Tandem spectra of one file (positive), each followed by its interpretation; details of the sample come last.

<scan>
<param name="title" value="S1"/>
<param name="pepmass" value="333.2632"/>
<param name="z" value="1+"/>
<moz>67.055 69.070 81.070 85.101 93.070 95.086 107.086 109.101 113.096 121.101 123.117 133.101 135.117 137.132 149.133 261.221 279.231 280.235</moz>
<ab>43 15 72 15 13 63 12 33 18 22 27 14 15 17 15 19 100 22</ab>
<ann>"C5H7+" "C5H9+" "C6H9+" "" "C7H9+" "C7H11+" "C8H11+" "C8H13+" "" "" "C9H15+" "" "C10H15+" "C10H17+" "C11H17+" "C18H29O+ loss of H8O4" "C18H31O2+ loss of 3 H2O" ""</ann>
</scan>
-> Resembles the [M+H]+ spectrum of 13,14-dihydro Prostaglandin F1-alpha (CCCCCC(O)CCC1C(O)CC(O)C1CCCCCCC(=O)O, m/z 359.2792); the precursor differs by -C2H2. Formula C18H36O5, [M+H]+. Suggests C2H2 fewer. The scaffold is a hypothesis. Retention time: 238 s.

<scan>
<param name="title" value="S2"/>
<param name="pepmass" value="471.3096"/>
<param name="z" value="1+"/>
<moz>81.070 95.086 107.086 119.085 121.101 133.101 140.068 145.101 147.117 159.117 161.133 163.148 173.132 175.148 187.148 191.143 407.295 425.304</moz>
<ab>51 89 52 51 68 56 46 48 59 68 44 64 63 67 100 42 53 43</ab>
<ann>"C6H9+" "C7H11+" "C8H11+" "C9H11+" "" "" "" "C11H13+" "C11H15+" "C12H15+" "C12H17+" "C12H19+" "C13H17+" "C13H19+" "C14H19+" "C13H19O+" "C28H39O2+ loss of CH2O2 + H2O" "C28H41O3+ loss of CH2O2"</ann>
</scan>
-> Likely formula C29H42O5 ([M+H]+, ion C29H43O5+). Retention time: 239 s.

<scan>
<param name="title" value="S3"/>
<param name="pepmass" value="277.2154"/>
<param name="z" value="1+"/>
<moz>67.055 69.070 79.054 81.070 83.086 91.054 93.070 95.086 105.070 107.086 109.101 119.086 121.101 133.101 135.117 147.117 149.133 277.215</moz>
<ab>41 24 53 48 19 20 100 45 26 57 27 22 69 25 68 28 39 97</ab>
<ann>"C5H7+" "C5H9+" "C6H7+" "C6H9+" "C6H11+" "C7H7+" "C7H9+" "C7H11+" "C8H9+" "C8H11+" "C8H13+" "C9H11+" "" "" "C10H15+" "C11H15+" "C11H17+" "precursor"</ann>
</scan>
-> The ion is C18H29O2+. Likely class: Fatty Acyls. Retention time: 240 s.

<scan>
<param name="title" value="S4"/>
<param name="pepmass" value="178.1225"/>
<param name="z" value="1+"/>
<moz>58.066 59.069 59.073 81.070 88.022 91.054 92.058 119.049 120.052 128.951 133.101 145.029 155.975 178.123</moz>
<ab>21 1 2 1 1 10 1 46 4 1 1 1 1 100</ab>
<ann>"C3H8N+" "" "" "" "" "C7H7+ loss of C4H9NO" "" "C8H7O+ loss of C3H9N" "" "" "" "" "" "precursor"</ann>
</scan>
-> The ion is C11H16NO+. Likely class: Benzene and substituted derivatives. Retention time: 242 s.
Possible structures for C11H16NO [M]+ (probability): 34% (3-formylphenyl)methyl-trimethylazanium, C[N+](C)(C)Cc1cccc(C=O)c1; 27% (2-formylphenyl)methyl-trimethylazanium, C[N+](C)(C)Cc1ccccc1C=O; 16% trimethyl(phenacyl)azanium, C[N+](C)(C)CC(=O)c1ccccc1; 4% (4-formylphenyl)methyl-trimethylazanium, C[N+](C)(C)Cc1ccc(C=O)cc1; 19% none of these

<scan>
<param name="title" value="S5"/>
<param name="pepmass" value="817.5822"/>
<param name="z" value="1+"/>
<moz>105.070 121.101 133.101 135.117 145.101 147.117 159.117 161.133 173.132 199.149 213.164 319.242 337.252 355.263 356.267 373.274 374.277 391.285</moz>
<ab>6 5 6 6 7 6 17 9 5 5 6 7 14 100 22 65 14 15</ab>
<ann>"C8H9+" "" "" "C10H15+" "C11H13+" "C11H15+" "C12H15+" "C12H17+" "C13H17+" "C15H19+" "C16H21+" "C24H31+" "C24H33O+" "C24H35O2+" "" "C24H37O3+" "" "C24H39O4+"</ann>
</scan>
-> The ion is C48H81O10+. Likely class: Steroids and steroid derivatives. Retention time: 244 s.
Possible structures for C24H40O5 [2M+H]+ (probability): 30% Muricholic acid, CC(CCC(=O)O)C1CCC2C3C(O)C(O)C4CC(O)CCC4(C)C3CCC12C; 70% none of these

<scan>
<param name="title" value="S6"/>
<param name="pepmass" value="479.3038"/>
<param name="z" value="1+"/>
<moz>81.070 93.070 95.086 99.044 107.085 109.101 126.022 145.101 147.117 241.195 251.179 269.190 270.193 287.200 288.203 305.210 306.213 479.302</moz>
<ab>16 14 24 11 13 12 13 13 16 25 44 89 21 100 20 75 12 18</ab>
<ann>"C6H9+" "C7H9+" "C7H11+" "C5H7O2+" "C8H11+" "C8H13+" "" "C11H13+" "C11H15+" "C18H25+" "C19H23+" "C19H25O+" "" "C19H27O2+" "" "C19H29O3+" "" "precursor"</ann>
</scan>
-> Likely formula C27H42O7 ([M+H]+, ion C27H43O7+). Likely class: Steroids and steroid derivatives. Retention time: 247 s.

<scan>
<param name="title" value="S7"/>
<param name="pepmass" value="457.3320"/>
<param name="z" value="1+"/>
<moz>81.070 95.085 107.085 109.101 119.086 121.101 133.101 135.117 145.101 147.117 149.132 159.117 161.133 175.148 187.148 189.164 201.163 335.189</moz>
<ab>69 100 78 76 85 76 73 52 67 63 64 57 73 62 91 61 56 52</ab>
<ann>"C6H9+" "C7H11+" "C8H11+" "C8H13+" "C9H11+" "" "" "C10H15+" "C11H13+" "C11H15+" "C11H17+" "C12H15+" "C12H17+" "C13H19+" "C14H19+" "C14H21+" "C15H21+" ""</ann>
</scan>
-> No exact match. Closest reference: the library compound, CC(=CCCC(C)C1CCC2(C)C3=CCC4C(C)(C)C(=O)CCC4(C)C3CCC12C)C(=O)O ([M+H]+ 455.3520), shifted by +1.9793 (+O -CH2). Formula C29H44O4, [M+H]+. The formula is firmer than the structure. Retention time: 250 s.

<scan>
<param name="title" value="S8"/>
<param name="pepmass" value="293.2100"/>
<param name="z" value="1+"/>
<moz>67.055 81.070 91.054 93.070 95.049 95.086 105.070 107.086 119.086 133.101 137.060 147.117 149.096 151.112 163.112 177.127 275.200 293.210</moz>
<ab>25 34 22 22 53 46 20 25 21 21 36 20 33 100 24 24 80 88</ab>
<ann>"C5H7+" "C6H9+" "C7H7+" "C7H9+" "C6H7O+" "C7H11+" "C8H9+" "C8H11+" "C9H11+" "" "C8H9O2+" "C11H15+" "C10H13O+" "C10H15O+" "C11H15O+" "C12H17O+" "C18H27O2+ loss of H2O" "precursor"</ann>
</scan>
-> The ion is C18H29O3+. Retention time: 251 s.

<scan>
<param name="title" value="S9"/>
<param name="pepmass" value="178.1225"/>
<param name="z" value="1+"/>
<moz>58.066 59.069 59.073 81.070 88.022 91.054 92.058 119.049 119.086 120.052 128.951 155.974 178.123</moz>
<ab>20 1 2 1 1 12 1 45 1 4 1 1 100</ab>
<ann>"C3H8N+" "" "" "" "" "C7H7+ loss of C4H9NO" "" "C8H7O+ loss of C3H9N" "" "" "" "" "precursor"</ann>
</scan>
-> The ion is C11H16NO+. Likely class: Benzene and substituted derivatives. Retention time: 253 s.
Possible structures for C11H16NO [M]+ (probability): 34% (3-formylphenyl)methyl-trimethylazanium, C[N+](C)(C)Cc1cccc(C=O)c1; 27% (2-formylphenyl)methyl-trimethylazanium, C[N+](C)(C)Cc1ccccc1C=O; 16% trimethyl(phenacyl)azanium, C[N+](C)(C)CC(=O)c1ccccc1; 4% (4-formylphenyl)methyl-trimethylazanium, C[N+](C)(C)Cc1ccc(C=O)cc1; 19% none of these

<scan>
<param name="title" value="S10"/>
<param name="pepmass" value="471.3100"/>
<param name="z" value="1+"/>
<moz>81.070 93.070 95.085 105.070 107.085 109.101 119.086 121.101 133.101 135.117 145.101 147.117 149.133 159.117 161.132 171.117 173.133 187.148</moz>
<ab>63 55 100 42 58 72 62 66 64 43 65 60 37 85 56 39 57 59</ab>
<ann>"C6H9+" "C7H9+" "C7H11+" "C8H9+" "C8H11+" "C8H13+" "C9H11+" "" "" "C10H15+" "C11H13+" "C11H15+" "C11H17+" "C12H15+" "C12H17+" "C13H15+" "C13H17+" "C14H19+"</ann>
</scan>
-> Level 3: related to the [M+H]+ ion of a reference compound, CC1(C(=O)O)CCC2(C)CCC3(C)C(=C2C1)CC(=O)C1C2(C)CCC(=O)C(C)(C)C2CCC13C, with +O -CH2 (+1.9793 Da). Likely C29H42O5, observed as [M+H]+. The scaffold is a hypothesis. Retention time: 258 s.

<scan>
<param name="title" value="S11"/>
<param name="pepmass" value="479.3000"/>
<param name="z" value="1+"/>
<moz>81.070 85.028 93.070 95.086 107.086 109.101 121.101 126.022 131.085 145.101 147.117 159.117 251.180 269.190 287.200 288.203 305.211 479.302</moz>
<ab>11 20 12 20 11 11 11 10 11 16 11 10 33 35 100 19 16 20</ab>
<ann>"C6H9+" "C4H5O2+" "C7H9+" "C7H11+" "C8H11+" "C8H13+" "" "" "C10H11+" "C11H13+" "C11H15+" "C12H15+" "C19H23+" "C19H25O+" "C19H27O2+" "" "C19H29O3+" "precursor"</ann>
</scan>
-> Likely formula C27H42O7 ([M+H]+, ion C27H43O7+). Likely class: Steroids and steroid derivatives. Retention time: 259 s.

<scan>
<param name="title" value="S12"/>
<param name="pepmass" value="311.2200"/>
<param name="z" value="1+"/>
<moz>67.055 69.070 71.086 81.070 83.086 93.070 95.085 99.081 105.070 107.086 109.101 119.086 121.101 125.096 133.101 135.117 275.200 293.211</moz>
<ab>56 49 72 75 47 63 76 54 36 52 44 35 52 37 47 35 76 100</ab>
<ann>"C5H7+" "C5H9+" "C5H11+" "C6H9+" "C6H11+" "C7H9+" "C7H11+" "C6H11O+" "C8H9+" "C8H11+" "C8H13+" "C9H11+" "" "C8H13O+" "" "C10H15+" "C18H27O2+ loss of 2 H2O" "C18H29O3+ loss of H2O"</ann>
</scan>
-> The ion is C18H31O4+. Retention time: 260 s.

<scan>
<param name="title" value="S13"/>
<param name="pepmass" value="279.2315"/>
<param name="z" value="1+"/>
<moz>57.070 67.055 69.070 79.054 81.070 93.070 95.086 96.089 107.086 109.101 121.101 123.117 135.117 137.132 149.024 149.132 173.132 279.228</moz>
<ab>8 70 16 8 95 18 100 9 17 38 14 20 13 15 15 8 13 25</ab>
<ann>"C4H9+" "C5H7+" "C5H9+" "C6H7+" "C6H9+" "C7H9+" "C7H11+" "" "C8H11+" "C8H13+" "" "C9H15+" "C10H15+" "C10H17+" "" "C11H17+" "" ""</ann>
</scan>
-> The ion is C18H31O2+. Likely class: Fatty Acyls. Retention time: 261 s.

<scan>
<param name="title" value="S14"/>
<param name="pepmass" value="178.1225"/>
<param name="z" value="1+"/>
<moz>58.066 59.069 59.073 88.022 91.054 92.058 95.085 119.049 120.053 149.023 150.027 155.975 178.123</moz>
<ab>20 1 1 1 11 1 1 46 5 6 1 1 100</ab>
<ann>"C3H8N+" "" "" "" "C7H7+ loss of C4H9NO" "" "" "C8H7O+ loss of C3H9N" "" "" "" "" "precursor"</ann>
</scan>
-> The ion is C11H16NO+. Likely class: Benzene and substituted derivatives. Retention time: 263 s.
Possible structures for C11H16NO [M]+ (probability): 34% (3-formylphenyl)methyl-trimethylazanium, C[N+](C)(C)Cc1cccc(C=O)c1; 27% (2-formylphenyl)methyl-trimethylazanium, C[N+](C)(C)Cc1ccccc1C=O; 16% trimethyl(phenacyl)azanium, C[N+](C)(C)CC(=O)c1ccccc1; 4% (4-formylphenyl)methyl-trimethylazanium, C[N+](C)(C)Cc1ccc(C=O)cc1; 19% none of these

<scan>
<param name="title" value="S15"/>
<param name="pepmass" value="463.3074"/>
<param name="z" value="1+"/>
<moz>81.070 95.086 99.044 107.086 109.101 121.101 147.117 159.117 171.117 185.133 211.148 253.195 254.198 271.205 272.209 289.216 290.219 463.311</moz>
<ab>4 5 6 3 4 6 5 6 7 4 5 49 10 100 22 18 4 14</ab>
<ann>"" "C7H11+" "C5H7O2+" "" "" "" "C11H15+" "C12H15+" "C13H15+" "C14H17+" "C16H19+" "C19H25+" "" "C19H27O+" "" "C19H29O2+" "" ""</ann>
</scan>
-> Likely formula C27H42O6 ([M+H]+, ion C27H43O6+). Retention time: 265 s.

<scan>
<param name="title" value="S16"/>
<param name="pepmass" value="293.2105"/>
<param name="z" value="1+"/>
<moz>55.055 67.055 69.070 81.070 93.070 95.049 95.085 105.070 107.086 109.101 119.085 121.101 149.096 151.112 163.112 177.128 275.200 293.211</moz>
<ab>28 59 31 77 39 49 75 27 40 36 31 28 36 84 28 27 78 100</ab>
<ann>"C4H7+" "C5H7+" "C5H9+" "C6H9+" "C7H9+" "C6H7O+" "C7H11+" "C8H9+" "C8H11+" "C8H13+" "C9H11+" "" "C10H13O+" "C10H15O+" "C11H15O+" "C12H17O+" "C18H27O2+ loss of H2O" "precursor"</ann>
</scan>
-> The ion is C18H29O3+. Retention time: 272 s.

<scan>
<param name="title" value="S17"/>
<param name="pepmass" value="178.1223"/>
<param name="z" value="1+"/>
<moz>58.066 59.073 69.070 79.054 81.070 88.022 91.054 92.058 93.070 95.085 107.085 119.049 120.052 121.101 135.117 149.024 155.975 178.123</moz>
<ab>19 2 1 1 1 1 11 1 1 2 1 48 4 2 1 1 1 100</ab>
<ann>"C3H8N+" "" "" "" "" "" "C7H7+ loss of C4H9NO" "" "" "C7H11+ loss of C4H5NO" "" "C8H7O+ loss of C3H9N" "" "" "" "" "" "precursor"</ann>
</scan>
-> The ion is C11H16NO+. Likely class: Benzene and substituted derivatives. Retention time: 274 s.
Possible structures for C11H16NO [M]+ (probability): 34% (3-formylphenyl)methyl-trimethylazanium, C[N+](C)(C)Cc1cccc(C=O)c1; 27% (2-formylphenyl)methyl-trimethylazanium, C[N+](C)(C)Cc1ccccc1C=O; 16% trimethyl(phenacyl)azanium, C[N+](C)(C)CC(=O)c1ccccc1; 4% (4-formylphenyl)methyl-trimethylazanium, C[N+](C)(C)Cc1ccc(C=O)cc1; 19% none of these

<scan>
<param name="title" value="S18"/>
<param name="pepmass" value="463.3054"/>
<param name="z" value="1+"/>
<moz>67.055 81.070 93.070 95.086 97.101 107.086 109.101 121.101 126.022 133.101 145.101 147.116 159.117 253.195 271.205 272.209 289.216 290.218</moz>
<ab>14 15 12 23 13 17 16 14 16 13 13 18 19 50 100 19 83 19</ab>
<ann>"C5H7+" "C6H9+" "C7H9+" "C7H11+" "C7H13+" "C8H11+" "C8H13+" "" "" "" "C11H13+" "C11H15+" "C12H15+" "C19H25+" "C19H27O+" "" "C19H29O2+" ""</ann>
</scan>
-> Likely formula C27H42O6 ([M+H]+, ion C27H43O6+). Retention time: 277 s.

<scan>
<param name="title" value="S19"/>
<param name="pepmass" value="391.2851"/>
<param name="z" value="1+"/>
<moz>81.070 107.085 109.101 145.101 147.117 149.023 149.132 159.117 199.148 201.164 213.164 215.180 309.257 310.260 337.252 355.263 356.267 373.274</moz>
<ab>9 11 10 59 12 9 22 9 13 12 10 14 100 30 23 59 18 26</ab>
<ann>"C6H9+" "C8H11+" "C8H13+" "C11H13+" "C11H15+" "" "C11H17+" "C12H15+" "C15H19+" "C15H21+" "C16H21+" "C16H23+" "C23H33+ loss of CH6O4" "" "C24H33O+ loss of 3 H2O" "C24H35O2+ loss of 2 H2O" "" "C24H37O3+ loss of H2O"</ann>
</scan>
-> Level 2: 12-Ketolithocholic acid | C24H38O4 | [M+H]+ | CC(CCC(=O)O)C1CCC2C3CCC4CC(O)CCC4(C)C3CC(=O)C12C. Belongs to Steroids and steroid derivatives. Retention time: 282 s.

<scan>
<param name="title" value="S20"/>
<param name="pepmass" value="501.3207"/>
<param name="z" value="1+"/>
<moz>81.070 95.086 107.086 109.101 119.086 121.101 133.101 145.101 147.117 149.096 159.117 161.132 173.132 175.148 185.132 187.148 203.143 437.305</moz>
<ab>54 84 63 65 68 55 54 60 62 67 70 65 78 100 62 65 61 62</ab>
<ann>"C6H9+" "C7H11+" "C8H11+" "C8H13+" "C9H11+" "" "" "C11H13+" "C11H15+" "" "C12H15+" "C12H17+" "C13H17+" "C13H19+" "C14H17+" "C14H19+" "" "C29H41O3+ loss of CH2O2 + H2O"</ann>
</scan>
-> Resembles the [M+H]+ spectrum of ilexgeninA (CC1CCC2(C(=O)O)CCC3(C)C(=CCC4C5(C)CCC(O)C(C)(C(=O)O)C5CCC43C)C2C1(C)O, m/z 503.3367); the precursor differs by -H2. Ion C30H45O6+, neutral C30H44O6. Treat the relationship as a lead only. Retention time: 283 s.

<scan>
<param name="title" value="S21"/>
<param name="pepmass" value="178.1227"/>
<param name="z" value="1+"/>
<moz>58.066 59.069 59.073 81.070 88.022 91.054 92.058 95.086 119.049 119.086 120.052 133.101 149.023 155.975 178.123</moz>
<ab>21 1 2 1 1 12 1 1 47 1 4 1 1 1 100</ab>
<ann>"C3H8N+" "" "" "" "" "C7H7+ loss of C4H9NO" "" "" "C8H7O+ loss of C3H9N" "" "" "" "" "" "precursor"</ann>
</scan>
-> The ion is C11H16NO+. Likely class: Benzene and substituted derivatives. Retention time: 286 s.
Possible structures for C11H16NO [M]+ (probability): 34% (3-formylphenyl)methyl-trimethylazanium, C[N+](C)(C)Cc1cccc(C=O)c1; 27% (2-formylphenyl)methyl-trimethylazanium, C[N+](C)(C)Cc1ccccc1C=O; 16% trimethyl(phenacyl)azanium, C[N+](C)(C)CC(=O)c1ccccc1; 4% (4-formylphenyl)methyl-trimethylazanium, C[N+](C)(C)Cc1ccc(C=O)cc1; 19% none of these

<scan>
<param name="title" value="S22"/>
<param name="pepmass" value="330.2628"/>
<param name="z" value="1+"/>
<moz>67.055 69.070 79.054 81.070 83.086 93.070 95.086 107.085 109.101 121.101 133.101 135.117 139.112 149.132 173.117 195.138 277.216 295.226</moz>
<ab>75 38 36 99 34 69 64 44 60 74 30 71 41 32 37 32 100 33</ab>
<ann>"C5H7+" "C5H9+" "C6H7+" "C6H9+" "C6H11+" "C7H9+" "C7H11+" "C8H11+" "C8H13+" "" "" "C10H15+" "C9H15O+" "C11H17+" "C9H17O3+" "" "C18H29O2+ loss of 2 H2O + NH3" "C18H31O3+ loss of H2O + NH3"</ann>
</scan>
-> Likely formula C18H32O4 ([M+NH4]+, ion C18H36NO4+). Retention time: 292 s.

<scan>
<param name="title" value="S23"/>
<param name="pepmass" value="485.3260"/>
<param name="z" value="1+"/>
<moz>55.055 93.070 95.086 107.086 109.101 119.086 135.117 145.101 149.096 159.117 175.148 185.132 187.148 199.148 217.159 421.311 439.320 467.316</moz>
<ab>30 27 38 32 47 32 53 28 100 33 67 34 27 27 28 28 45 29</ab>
<ann>"C4H7+" "C7H9+" "C7H11+" "C8H11+" "C8H13+" "C9H11+" "C10H15+" "C11H13+" "C10H13O+" "C12H15+" "C13H19+" "" "C14H19+" "C15H19+" "C15H21O+" "C29H41O2+ loss of CH2O2 + H2O" "C29H43O3+ loss of CH2O2" "C30H43O4+ loss of H2O"</ann>
</scan>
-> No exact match. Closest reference: Asiatic Acid, CC1CCC2(C(=O)O)CCC3(C)C(=CCC4C5(C)CC(O)C(O)C(C)(CO)C5CCC43C)C2C1C ([M+H-H2O]+ 471.3469), shifted by +13.9793 (+O -H2). That gives C30H45O5+. Likely change: CH2 oxidized to a carbonyl. The link is tentative. Retention time: 293 s.

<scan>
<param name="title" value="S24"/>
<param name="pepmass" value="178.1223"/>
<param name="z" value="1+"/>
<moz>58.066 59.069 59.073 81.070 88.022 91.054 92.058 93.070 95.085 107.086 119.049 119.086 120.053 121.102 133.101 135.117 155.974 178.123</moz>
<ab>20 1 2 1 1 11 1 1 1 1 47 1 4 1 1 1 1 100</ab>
<ann>"C3H8N+" "" "" "" "" "C7H7+ loss of C4H9NO" "" "" "" "" "C8H7O+ loss of C3H9N" "" "" "" "" "" "" "precursor"</ann>
</scan>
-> The ion is C11H16NO+. Likely class: Benzene and substituted derivatives. Retention time: 297 s.
Possible structures for C11H16NO [M]+ (probability): 34% (3-formylphenyl)methyl-trimethylazanium, C[N+](C)(C)Cc1cccc(C=O)c1; 27% (2-formylphenyl)methyl-trimethylazanium, C[N+](C)(C)Cc1ccccc1C=O; 16% trimethyl(phenacyl)azanium, C[N+](C)(C)CC(=O)c1ccccc1; 4% (4-formylphenyl)methyl-trimethylazanium, C[N+](C)(C)Cc1ccc(C=O)cc1; 19% none of these

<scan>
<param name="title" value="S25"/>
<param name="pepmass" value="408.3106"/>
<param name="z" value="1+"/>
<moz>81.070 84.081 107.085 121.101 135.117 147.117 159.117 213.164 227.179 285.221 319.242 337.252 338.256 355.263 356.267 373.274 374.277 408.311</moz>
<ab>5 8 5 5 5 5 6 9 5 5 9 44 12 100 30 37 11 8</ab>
<ann>"C6H9+" "" "C8H11+" "" "C10H15+" "C11H15+" "C12H15+" "C16H21+" "" "" "C24H31+ loss of H11NO4" "C24H33O+ loss of H9NO3" "" "C24H35O2+ loss of 2 H2O + NH3" "" "C24H37O3+ loss of H2O + NH3" "" "precursor"</ann>
</scan>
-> The ion is C24H42NO4+. Likely class: Steroids and steroid derivatives. Retention time: 299 s.

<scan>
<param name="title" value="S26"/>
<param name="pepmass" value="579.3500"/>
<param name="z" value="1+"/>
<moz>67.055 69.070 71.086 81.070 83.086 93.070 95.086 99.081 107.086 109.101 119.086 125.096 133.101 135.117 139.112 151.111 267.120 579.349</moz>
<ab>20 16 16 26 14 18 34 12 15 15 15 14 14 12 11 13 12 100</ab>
<ann>"C5H7+" "C5H9+" "C5H11+" "C6H9+" "C6H11+" "C7H9+" "C7H11+" "C6H11O+" "C8H11+" "C8H13+" "C9H11+" "C8H13O+" "" "C10H15+" "C9H15O+" "C10H15O+" "" "precursor"</ann>
</scan>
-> Best formula C32H50O9 as [M+H]+; not identified further. Retention time: 300 s.

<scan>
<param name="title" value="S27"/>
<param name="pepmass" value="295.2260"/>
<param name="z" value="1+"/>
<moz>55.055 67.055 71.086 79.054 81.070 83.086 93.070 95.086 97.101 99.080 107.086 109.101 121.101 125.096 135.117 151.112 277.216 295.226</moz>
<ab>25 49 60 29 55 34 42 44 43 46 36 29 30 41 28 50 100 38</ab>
<ann>"C4H7+" "C5H7+" "C5H11+" "C6H7+" "C6H9+" "C6H11+" "C7H9+" "C7H11+" "C7H13+" "C6H11O+" "C8H11+" "C8H13+" "" "C8H13O+" "C10H15+" "C10H15O+" "C18H29O2+ loss of H2O" "precursor"</ann>
</scan>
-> The ion is C18H31O3+. Retention time: 301 s.

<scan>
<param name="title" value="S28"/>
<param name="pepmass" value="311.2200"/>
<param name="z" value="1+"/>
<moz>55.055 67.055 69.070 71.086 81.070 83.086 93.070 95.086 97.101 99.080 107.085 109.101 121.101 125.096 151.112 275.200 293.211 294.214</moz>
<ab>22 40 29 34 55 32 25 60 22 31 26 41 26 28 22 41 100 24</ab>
<ann>"C4H7+" "C5H7+" "C5H9+" "C5H11+" "C6H9+" "C6H11+" "C7H9+" "C7H11+" "C7H13+" "C6H11O+" "C8H11+" "C8H13+" "" "C8H13O+" "C10H15O+" "C18H27O2+ loss of 2 H2O" "C18H29O3+ loss of H2O" ""</ann>
</scan>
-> The ion is C18H31O4+. Retention time: 302 s.

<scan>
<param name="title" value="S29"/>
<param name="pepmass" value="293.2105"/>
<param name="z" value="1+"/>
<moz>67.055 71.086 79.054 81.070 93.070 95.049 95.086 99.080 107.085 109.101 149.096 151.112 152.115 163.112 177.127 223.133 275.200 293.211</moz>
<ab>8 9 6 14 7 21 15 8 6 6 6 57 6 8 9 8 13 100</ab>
<ann>"C5H7+" "C5H11+" "C6H7+" "C6H9+" "C7H9+" "C6H7O+" "C7H11+" "C6H11O+" "C8H11+" "C8H13+" "C10H13O+" "C10H15O+" "" "C11H15O+" "C12H17O+" "C13H19O3+ loss of C5H10" "C18H27O2+ loss of H2O" "precursor"</ann>
</scan>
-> The ion is C18H29O3+. Possibly an in-source product of S28. Retention time: 304 s.

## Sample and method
Organism or sample type: Mus musculus
Acquired on: Q Exactive
Preparation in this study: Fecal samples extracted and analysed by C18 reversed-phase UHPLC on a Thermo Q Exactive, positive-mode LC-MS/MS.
Sample: treatment: sleep disruption; material: feces; strain: C57BL/6N; time: before sleep disruption; latitude and longitude as deposited: 42.06 N, 87.67 W; medium: regular chow diet; method: C18 RP UHPLC, Q Exactive, positive mode
Study: ONR MouseStudy
Accession: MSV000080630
